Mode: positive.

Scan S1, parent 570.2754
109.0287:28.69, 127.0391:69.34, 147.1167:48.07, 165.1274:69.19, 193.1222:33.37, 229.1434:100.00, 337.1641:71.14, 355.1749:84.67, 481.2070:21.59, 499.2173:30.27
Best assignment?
Likely formula C24H40O14 ([M+NH4]+, ion C24H44NO14+). Confidence 1.00. Retention 4.7 min.
Annotated peaks: m/z 499.2173 C24H35O11+ loss of H9NO3 | m/z 481.2070 C24H33O10+ loss of H11NO4 | m/z 229.1434 C12H21O4+ | m/z 193.1222 C12H17O2+ | m/z 165.1274 C11H17O+ | m/z 147.1167 C11H15+ | m/z 127.0391 C6H7O3+ | m/z 109.0287 C6H5O2+

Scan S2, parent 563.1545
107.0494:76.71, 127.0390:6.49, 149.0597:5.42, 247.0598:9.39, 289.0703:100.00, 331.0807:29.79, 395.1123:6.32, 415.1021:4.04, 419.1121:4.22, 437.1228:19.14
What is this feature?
Likely formula C30H26O11 ([M+H]+, ion C30H27O11+). Confidence 0.92. Retention 4.7 min.
Annotated peaks: m/z 437.1228 C24H21O8+ | m/z 419.1121 C24H19O7+ | m/z 415.1021 C21H19O9+ | m/z 395.1123 C22H19O7+ | m/z 331.0807 C17H15O7+ | m/z 289.0703 C15H13O6+ | m/z 247.0598 C13H11O5+ | m/z 149.0597 C9H9O2+ | m/z 127.0390 C6H7O3+ | m/z 107.0494 C7H7O+

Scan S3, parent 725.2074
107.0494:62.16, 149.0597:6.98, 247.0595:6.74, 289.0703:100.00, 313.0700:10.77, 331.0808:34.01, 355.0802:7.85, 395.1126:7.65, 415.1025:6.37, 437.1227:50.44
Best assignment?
Likely formula C36H36O16 ([M+H]+, ion C36H37O16+). Class: Flavonoids. Confidence 0.95. Retention 4.7 min.
Annotated peaks: m/z 437.1227 C24H21O8+ | m/z 415.1025 C21H19O9+ | m/z 395.1126 C22H19O7+ | m/z 355.0802 C19H15O7+ | m/z 331.0808 C17H15O7+ | m/z 313.0700 C17H13O6+ | m/z 289.0703 C15H13O6+ | m/z 247.0595 C13H11O5+ | m/z 149.0597 C9H9O2+ | m/z 107.0494 C7H7O+

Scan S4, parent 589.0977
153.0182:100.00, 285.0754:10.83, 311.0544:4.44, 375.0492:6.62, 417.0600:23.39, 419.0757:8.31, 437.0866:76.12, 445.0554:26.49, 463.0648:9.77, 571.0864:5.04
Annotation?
The ion is C30H21O13+. Class: Flavonoids. Confidence 1.00. Retention 4.8 min.
Annotated peaks: m/z 571.0864 C30H19O12+ loss of H2O | m/z 463.0648 C24H15O10+ | m/z 445.0554 C24H13O9+ | m/z 437.0866 C23H17O9+ | m/z 419.0757 C23H15O8+ | m/z 417.0600 C23H13O8+ | m/z 375.0492 C21H11O7+ | m/z 311.0544 C17H11O6+ | m/z 285.0754 C16H13O5+ | m/z 153.0182 C7H5O4+

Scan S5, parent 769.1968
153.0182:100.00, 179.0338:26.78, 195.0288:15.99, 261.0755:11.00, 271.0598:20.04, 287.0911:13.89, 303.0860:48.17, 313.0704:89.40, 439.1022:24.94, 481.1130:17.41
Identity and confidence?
Likely formula C37H36O18 ([M+H]+, ion C37H37O18+). Confidence 0.98. Retention 4.8 min.
Annotated peaks: m/z 481.1130 C25H21O10+ | m/z 439.1022 C23H19O9+ | m/z 313.0704 C17H13O6+ | m/z 303.0860 C16H15O6+ | m/z 287.0911 C16H15O5+ | m/z 271.0598 C15H11O5+ | m/z 261.0755 C14H13O5+ | m/z 195.0288 C9H7O5+ | m/z 179.0338 C9H7O4+ | m/z 153.0182 C7H5O4+

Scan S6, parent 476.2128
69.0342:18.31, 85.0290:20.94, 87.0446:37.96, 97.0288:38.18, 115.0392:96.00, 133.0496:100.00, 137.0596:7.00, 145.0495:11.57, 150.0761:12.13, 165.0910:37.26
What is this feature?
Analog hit: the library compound | CC(C)=CCc1cc(OC2OC(COC3OCC(O)(CO)C3O)C(O)C(O)C2O)ccc1O | [M+NH4]+ | delta -14.0157 | -CH2. (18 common, 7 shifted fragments) Formula C21H30O11, [M+NH4]+. Likely change: one CH2 fewer (demethylated form or lower homolog). The formula is firmer than the structure. Retention 4.8 min.
Annotated peaks: m/z 165.0910 C10H13O2+ | m/z 150.0761 C5H12NO4+ | m/z 145.0495 C6H9O4+ | m/z 133.0496 C5H9O4+ | m/z 115.0392 C5H7O3+ | m/z 97.0288 C5H5O2+ | m/z 87.0446 C4H7O2+ | m/z 85.0290 C4H5O2+ | m/z 69.0342 C4H5O+

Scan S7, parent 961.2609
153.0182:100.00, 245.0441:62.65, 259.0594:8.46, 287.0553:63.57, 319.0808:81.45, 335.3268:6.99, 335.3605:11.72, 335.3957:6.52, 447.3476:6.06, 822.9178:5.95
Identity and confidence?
The ion is C44H49O24+. Confidence 0.91. Retention 4.9 min.
Annotated peaks: m/z 319.0808 C16H15O7+ | m/z 287.0553 C15H11O6+ | m/z 259.0594 C14H11O5+ | m/z 245.0441 C13H9O5+ | m/z 153.0182 C7H5O4+

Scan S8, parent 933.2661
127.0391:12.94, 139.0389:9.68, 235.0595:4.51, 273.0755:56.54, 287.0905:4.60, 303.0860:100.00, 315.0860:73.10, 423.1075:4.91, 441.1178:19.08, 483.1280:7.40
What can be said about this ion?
The ion is C43H49O23+. Confidence 0.93. Retention 4.9 min.
Annotated peaks: m/z 483.1280 C25H23O10+ | m/z 441.1178 C23H21O9+ | m/z 423.1075 C23H19O8+ | m/z 315.0860 C17H15O6+ | m/z 303.0860 C16H15O6+ | m/z 287.0905 C16H15O5+ | m/z 273.0755 C15H13O5+ | m/z 235.0595 C12H11O5+ | m/z 139.0389 C7H7O3+ | m/z 127.0391 C6H7O3+

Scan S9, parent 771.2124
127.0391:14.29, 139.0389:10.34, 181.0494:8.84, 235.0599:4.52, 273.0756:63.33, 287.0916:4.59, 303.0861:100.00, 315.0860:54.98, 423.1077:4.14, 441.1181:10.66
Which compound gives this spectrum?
The ion is C37H39O18+. Class: Flavonoids. Confidence 0.98. Retention 4.9 min.
Annotated peaks: m/z 441.1181 C23H21O9+ | m/z 423.1077 C23H19O8+ | m/z 315.0860 C17H15O6+ | m/z 303.0861 C16H15O6+ | m/z 287.0916 C16H15O5+ | m/z 273.0756 C15H13O5+ | m/z 235.0599 C12H11O5+ | m/z 181.0494 C9H9O4+ | m/z 139.0389 C7H7O3+ | m/z 127.0391 C6H7O3+

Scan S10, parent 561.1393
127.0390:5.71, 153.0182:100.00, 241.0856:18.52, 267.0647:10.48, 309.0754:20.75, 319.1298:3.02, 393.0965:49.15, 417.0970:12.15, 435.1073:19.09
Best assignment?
Likely formula C30H24O11 ([M+H]+, ion C30H25O11+). Confidence 0.98. Retention 5.1 min.
Annotated peaks: m/z 435.1073 C24H19O8+ | m/z 417.0970 C24H17O7+ | m/z 393.0965 C22H17O7+ | m/z 309.0754 C18H13O5+ | m/z 267.0647 C16H11O4+ | m/z 241.0856 C15H13O3+ | m/z 153.0182 C7H5O4+ | m/z 127.0390 C6H7O3+

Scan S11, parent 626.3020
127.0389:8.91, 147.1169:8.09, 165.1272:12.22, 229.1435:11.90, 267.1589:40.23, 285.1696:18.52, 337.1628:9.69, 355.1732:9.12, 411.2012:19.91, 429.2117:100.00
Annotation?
Likely formula C27H44O15 ([M+NH4]+, ion C27H48NO15+). Confidence 0.94. Retention 5.3 min.
Annotated peaks: m/z 429.2117 C21H33O9+ | m/z 285.1696 C15H25O5+ | m/z 267.1589 C15H23O4+ | m/z 229.1435 C12H21O4+ | m/z 165.1272 C11H17O+ | m/z 147.1169 C11H15+ | m/z 127.0389 C6H7O3+

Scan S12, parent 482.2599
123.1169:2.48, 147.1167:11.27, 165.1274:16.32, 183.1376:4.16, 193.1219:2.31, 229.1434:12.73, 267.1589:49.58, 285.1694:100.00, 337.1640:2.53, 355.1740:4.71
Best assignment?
Likely formula C21H36O11 ([M+NH4]+, ion C21H40NO11+). Confidence 0.93. Retention 5.3 min.
Annotated peaks: m/z 355.1740 C18H27O7+ | m/z 285.1694 C15H25O5+ | m/z 229.1434 C12H21O4+ | m/z 183.1376 C11H19O2+ | m/z 165.1274 C11H17O+ | m/z 147.1167 C11H15+

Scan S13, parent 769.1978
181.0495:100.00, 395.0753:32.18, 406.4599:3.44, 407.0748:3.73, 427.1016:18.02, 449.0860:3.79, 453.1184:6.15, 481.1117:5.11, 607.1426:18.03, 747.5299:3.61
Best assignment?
Likely formula C37H36O18 ([M+H]+, ion C37H37O18+). Confidence 0.91. Retention 5.4 min.
Annotated peaks: m/z 607.1426 C31H27O13+ | m/z 481.1117 C25H21O10+ | m/z 453.1184 C24H21O9+ | m/z 427.1016 C22H19O9+ | m/z 395.0753 C21H15O8+ | m/z 181.0495 C9H9O4+

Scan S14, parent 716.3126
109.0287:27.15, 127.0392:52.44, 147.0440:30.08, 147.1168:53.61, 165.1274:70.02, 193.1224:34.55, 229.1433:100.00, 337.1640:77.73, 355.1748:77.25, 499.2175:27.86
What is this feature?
Likely formula C33H46O16 ([M+NH4]+, ion C33H50NO16+). Confidence 0.95. Retention 5.5 min.
Annotated peaks: m/z 499.2175 C24H35O11+ | m/z 355.1748 C18H27O7+ | m/z 337.1640 C18H25O6+ | m/z 229.1433 C12H21O4+ | m/z 193.1224 C12H17O2+ | m/z 165.1274 C11H17O+ | m/z 147.1168 C11H15+ | m/z 147.0440 C9H7O2+ | m/z 127.0392 C6H7O3+ | m/z 109.0287 C6H5O2+

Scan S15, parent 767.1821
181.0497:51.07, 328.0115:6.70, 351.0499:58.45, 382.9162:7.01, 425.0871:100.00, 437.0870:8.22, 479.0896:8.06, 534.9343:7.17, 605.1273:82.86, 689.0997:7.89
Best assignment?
No annotation. Retention 5.6 min.

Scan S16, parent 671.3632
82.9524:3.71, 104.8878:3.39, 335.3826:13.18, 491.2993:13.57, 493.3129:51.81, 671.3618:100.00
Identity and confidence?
Not annotated. Retention 5.6 min.

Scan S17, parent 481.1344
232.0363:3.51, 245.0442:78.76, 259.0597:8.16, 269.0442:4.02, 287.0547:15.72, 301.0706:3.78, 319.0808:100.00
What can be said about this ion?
Likely formula C22H24O12 ([M+H]+, ion C22H25O12+). Confidence 0.98. Retention 5.7 min.
Annotated peaks: m/z 319.0808 C16H15O7+ | m/z 287.0547 C15H11O6+ | m/z 269.0442 C15H9O5+ | m/z 259.0597 C14H11O5+ | m/z 245.0442 C13H9O5+

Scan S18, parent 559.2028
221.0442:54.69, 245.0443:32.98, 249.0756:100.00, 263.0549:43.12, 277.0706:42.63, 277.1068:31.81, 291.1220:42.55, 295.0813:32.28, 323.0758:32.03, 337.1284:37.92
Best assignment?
Best ion formula, uncertain: C25H35O14+. Confidence 0.51. Retention 5.9 min.
Annotated peaks: m/z 337.1284 C17H21O7+ | m/z 323.0758 C15H15O8+ | m/z 295.0813 C14H15O7+ | m/z 291.1220 C16H19O5+ | m/z 277.1068 C15H17O5+ | m/z 277.0706 C14H13O6+ | m/z 263.0549 C13H11O6+ | m/z 249.0756 C13H13O5+ | m/z 245.0443 C13H9O5+ | m/z 221.0442 C11H9O5+

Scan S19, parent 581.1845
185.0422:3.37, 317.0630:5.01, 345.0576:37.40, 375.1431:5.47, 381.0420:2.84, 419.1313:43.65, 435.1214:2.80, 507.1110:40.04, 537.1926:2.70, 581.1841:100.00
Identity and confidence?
Likely formula C25H34O14 ([M+Na]+, ion C25H34NaO14+). Confidence 0.90. Retention 5.9 min.
Annotated peaks: m/z 581.1841 C25H34NaO14+ precursor | m/z 537.1926 C24H34NaO12+ loss of CO2 | m/z 507.1110 C21H24NaO13+ loss of C4H10O | m/z 419.1313 C19H24NaO9+ | m/z 381.0420 C14H14NaO11+ | m/z 345.0576 C15H14NaO8+ | m/z 317.0630 C14H14NaO7+ | m/z 185.0422 C6H10NaO5+

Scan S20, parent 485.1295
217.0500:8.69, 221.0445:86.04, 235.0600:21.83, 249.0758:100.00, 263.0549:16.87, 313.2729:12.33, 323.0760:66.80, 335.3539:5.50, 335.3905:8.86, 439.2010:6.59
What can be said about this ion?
The ion is C21H25O13+. Confidence 0.90. Retention 5.9 min.
Annotated peaks: m/z 323.0760 C15H15O8+ | m/z 263.0549 C13H11O6+ | m/z 249.0758 C13H13O5+ | m/z 235.0600 C12H11O5+ | m/z 221.0445 C11H9O5+ | m/z 217.0500 C12H9O4+

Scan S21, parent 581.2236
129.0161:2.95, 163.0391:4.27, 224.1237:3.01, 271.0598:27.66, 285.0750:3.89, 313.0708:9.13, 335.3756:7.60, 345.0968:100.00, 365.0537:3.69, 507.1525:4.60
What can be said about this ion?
Best formula C32H31F3N2O5 as [M+H]+; not identified further. Retention 6.2 min.
Annotated peaks: m/z 507.1525 C28H22F3N2O4+ loss of C4H10O | m/z 271.0598 C15H11O5+ | m/z 163.0391 C9H7O3+

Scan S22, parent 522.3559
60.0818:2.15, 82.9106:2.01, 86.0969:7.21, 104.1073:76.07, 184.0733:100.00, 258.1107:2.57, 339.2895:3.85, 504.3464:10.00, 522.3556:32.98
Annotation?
Lipid: LPC 18:1 (C26H52NO7P, [M+H]+). The chain is known only by its carbons and double bonds. Retention 6.6 min.
Annotated peaks: m/z 522.3556 C26H53NO7P+ precursor | m/z 504.3464 C26H51NO6P+ loss of H2O | m/z 184.0733 C5H15NO4P+ | m/z 104.1073 C5H14NO+ | m/z 86.0969 C5H12N+

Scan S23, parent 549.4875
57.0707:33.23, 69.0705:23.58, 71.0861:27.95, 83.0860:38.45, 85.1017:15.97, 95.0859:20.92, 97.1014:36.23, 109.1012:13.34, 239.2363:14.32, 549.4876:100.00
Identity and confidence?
The ion is C35H65O4+. Confidence 0.97. Retention 7.2 min.
Annotated peaks: m/z 549.4876 C35H65O4+ precursor | m/z 239.2363 C16H31O+ | m/z 109.1012 C8H13+ | m/z 97.1014 C7H13+ | m/z 95.0859 C7H11+ | m/z 85.1017 C6H13+ | m/z 83.0860 C6H11+ | m/z 71.0861 C5H11+ | m/z 69.0705 C5H9+ | m/z 57.0707 C4H9+

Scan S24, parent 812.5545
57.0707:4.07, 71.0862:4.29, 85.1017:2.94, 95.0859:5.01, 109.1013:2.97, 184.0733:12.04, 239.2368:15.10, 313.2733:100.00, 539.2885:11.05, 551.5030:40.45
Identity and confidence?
Level 3: SQDG 16:0_16:0 | C41H78O12S | [M+NH4]+. Retention 7.3 min.
Annotated peaks: m/z 551.5030 C35H67O4+ | m/z 539.2885 C25H47O10S+ | m/z 313.2733 C19H37O3+ | m/z 239.2368 C16H31O+ | m/z 95.0859 C7H11+ | m/z 71.0862 C5H11+ | m/z 57.0707 C4H9+

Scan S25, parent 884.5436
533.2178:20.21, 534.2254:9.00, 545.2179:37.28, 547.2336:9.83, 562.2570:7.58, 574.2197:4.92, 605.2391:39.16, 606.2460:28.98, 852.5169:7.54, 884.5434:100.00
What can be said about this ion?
Unassigned. Retention 7.7 min.

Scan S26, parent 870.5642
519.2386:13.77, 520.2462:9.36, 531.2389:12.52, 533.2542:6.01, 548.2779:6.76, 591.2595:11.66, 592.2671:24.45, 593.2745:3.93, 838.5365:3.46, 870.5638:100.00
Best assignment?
Not annotated. Retention 7.8 min.

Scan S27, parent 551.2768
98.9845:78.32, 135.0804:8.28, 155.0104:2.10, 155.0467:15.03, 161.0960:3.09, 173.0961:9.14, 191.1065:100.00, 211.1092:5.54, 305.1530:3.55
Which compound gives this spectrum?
Likely formula C29H43O8P ([M+H]+, ion C29H44O8P+). Confidence 0.91. Retention 8.1 min.
Annotated peaks: m/z 211.1092 C8H20O4P+ | m/z 191.1065 C12H15O2+ | m/z 173.0961 C12H13O+ | m/z 155.0467 C4H12O4P+ | m/z 135.0804 C9H11O+ | m/z 98.9845 H4O4P+
Possible structures for C29H43O8P [M+H]+ (probability): CCCCOP(=O)(OCCCC)OCC(O)COc1ccc(C(C)(C)c2ccc(OCC3CO3)cc2)cc1 (in silico), p=0.20 | other, p=0.80

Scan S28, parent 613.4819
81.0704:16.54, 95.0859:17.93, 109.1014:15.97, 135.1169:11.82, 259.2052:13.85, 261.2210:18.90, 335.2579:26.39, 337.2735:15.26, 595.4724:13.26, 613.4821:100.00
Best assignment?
The ion is C39H65O5+. Class: Glycerolipids. Confidence 1.00. Retention 8.4 min.
Annotated peaks: m/z 613.4821 C39H65O5+ precursor | m/z 595.4724 C39H63O4+ loss of H2O | m/z 337.2735 C21H37O3+ | m/z 335.2579 C21H35O3+ | m/z 261.2210 C18H29O+ | m/z 259.2052 C18H27O+ | m/z 135.1169 C10H15+ | m/z 109.1014 C8H13+ | m/z 95.0859 C7H11+ | m/z 81.0704 C6H9+

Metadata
Organism or sample type: Malus domestica
MS platform: Orbitrap Fusion
Setting: botanical garden, adult live plants
Material: leaf
Study: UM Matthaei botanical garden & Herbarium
